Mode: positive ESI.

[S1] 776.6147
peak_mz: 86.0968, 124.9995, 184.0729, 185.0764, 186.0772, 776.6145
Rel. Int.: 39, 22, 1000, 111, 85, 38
label: -, -, C5H15NO4P+, -, -, C43H87NO8P+ precursor
Call: Level 3: PC 35:0 | C43H86NO8P | [M+H]+. Elutes at 11.4 min. Energy setting: 25.

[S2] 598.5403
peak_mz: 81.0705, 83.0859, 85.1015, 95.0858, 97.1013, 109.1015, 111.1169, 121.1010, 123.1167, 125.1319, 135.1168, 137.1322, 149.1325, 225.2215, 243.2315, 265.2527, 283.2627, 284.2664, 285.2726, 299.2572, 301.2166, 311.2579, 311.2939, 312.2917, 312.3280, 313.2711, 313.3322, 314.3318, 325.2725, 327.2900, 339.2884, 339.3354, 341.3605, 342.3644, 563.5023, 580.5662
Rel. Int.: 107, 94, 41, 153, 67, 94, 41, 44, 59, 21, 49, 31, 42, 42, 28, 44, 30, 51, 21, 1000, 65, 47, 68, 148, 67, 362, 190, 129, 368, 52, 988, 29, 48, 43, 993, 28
label: C6H9+, C6H11+, C6H13+, C7H11+, C7H13+, C8H13+, C8H15+, C9H13+, C9H15+, -, C10H15+, -, C11H17+, C15H29O+, -, C18H33O+, -, -, -, -, C20H29O2+, C19H35O3+, C20H39O2+, C19H38NO2+, C20H42NO+, -, -, -, -, C20H39O3+, -, -, -, -, C36H67O4+ loss of H2O + NH3, -
Call: Level 3: DG 33:1 | C36H68O5 | [M+NH4]+. Sum composition; the individual chains are not resolved. Elutes at 11.4 min. Energy setting: 25.

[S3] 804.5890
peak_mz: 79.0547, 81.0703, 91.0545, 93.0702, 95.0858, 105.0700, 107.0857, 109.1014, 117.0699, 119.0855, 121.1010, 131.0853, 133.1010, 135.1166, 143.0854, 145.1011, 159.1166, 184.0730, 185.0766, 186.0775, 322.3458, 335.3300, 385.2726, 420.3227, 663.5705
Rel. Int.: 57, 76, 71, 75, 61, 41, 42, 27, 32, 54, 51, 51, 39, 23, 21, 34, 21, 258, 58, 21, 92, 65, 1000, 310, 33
label: -, -, C7H7+, C7H9+, C7H11+, C8H9+, C8H11+, C8H13+, C9H9+, C9H11+, C9H13+, C10H11+, C10H13+, C10H15+, C11H11+, C11H13+, C12H15+, C5H15NO4P+, -, -, -, -, C18H42O6P+, C22H47NO4P+, -
Call: Level 3: C47H82NO7P | [M+H]+ | PE O-42:7 or isomer. Elutes at 11.4 min. Energy setting: 25.

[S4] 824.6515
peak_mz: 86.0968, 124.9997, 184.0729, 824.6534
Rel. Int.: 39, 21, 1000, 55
label: -, -, C5H15NO4P+, C48H91NO7P+ precursor
Call: Likely formula C48H90NO7P ([M+H]+, ion C48H91NO7P+). Elutes at 11.6 min. Energy setting: 25.

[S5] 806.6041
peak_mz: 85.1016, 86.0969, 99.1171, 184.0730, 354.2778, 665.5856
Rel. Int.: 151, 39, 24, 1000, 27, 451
label: C6H13+, -, -, C5H15NO4P+, -, -
Call: Ion formula C47H85NO7P+; adduct and structure open. Likely class: Glycerophospholipids. Elutes at 11.6 min. Energy setting: 25.

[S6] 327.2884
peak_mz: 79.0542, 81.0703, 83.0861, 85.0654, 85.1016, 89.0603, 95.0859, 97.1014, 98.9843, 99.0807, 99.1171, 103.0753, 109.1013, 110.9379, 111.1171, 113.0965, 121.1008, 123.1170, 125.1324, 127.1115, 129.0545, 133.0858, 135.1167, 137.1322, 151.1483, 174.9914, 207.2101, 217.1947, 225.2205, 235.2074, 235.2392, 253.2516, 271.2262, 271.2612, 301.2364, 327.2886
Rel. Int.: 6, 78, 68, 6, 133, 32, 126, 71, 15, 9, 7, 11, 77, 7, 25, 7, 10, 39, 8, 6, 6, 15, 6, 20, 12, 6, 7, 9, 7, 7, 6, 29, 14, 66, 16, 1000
label: C6H7+, C6H9+, C6H11+, C5H9O+, C6H13+, -, C7H11+, C7H13+, -, C6H11O+, C7H15+, C5H11O2+, C8H13+, -, C8H15+, C7H13O+, C9H13+, C9H15+, C9H17+, C8H15O+, C6H9O3+, -, C10H15+, C10H17+, C11H19+, -, -, -, -, -, -, -, C16H31O3+ loss of C4H8, -, -, C20H39O3+ precursor
Call: Ion formula C20H39O3+; adduct and structure open. Elutes at 11.6 min. Energy setting: 25.

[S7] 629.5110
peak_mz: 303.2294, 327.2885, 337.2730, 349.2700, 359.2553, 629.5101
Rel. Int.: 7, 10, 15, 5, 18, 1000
label: C18H32NaO2+, -, -, -, C21H36NaO3+, C38H70NaO5+ precursor
Call: Best ion formula, uncertain: C38H70NaO5+. Elutes at 11.6 min. Energy setting: 25.

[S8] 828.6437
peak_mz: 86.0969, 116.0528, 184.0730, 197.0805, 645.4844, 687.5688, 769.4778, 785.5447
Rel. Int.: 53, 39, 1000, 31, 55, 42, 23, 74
label: C5H12N+, -, C5H15NO4P+, -, C36H70O7P+, C40H80O6P+, -, -
Call: Ion formula C47H91NO8P+; adduct and structure open. Elutes at 11.7 min. Energy setting: 25.

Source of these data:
Organism: Mus musculus
MS platform: Thermo Q Exactive Plus Orbitrap
Sample: material: liver; genotype: wild type; time: 3 h NAC; method: positive mode, reversed phase C18; treatment: 24 h fasting then N-acetylcysteine
Data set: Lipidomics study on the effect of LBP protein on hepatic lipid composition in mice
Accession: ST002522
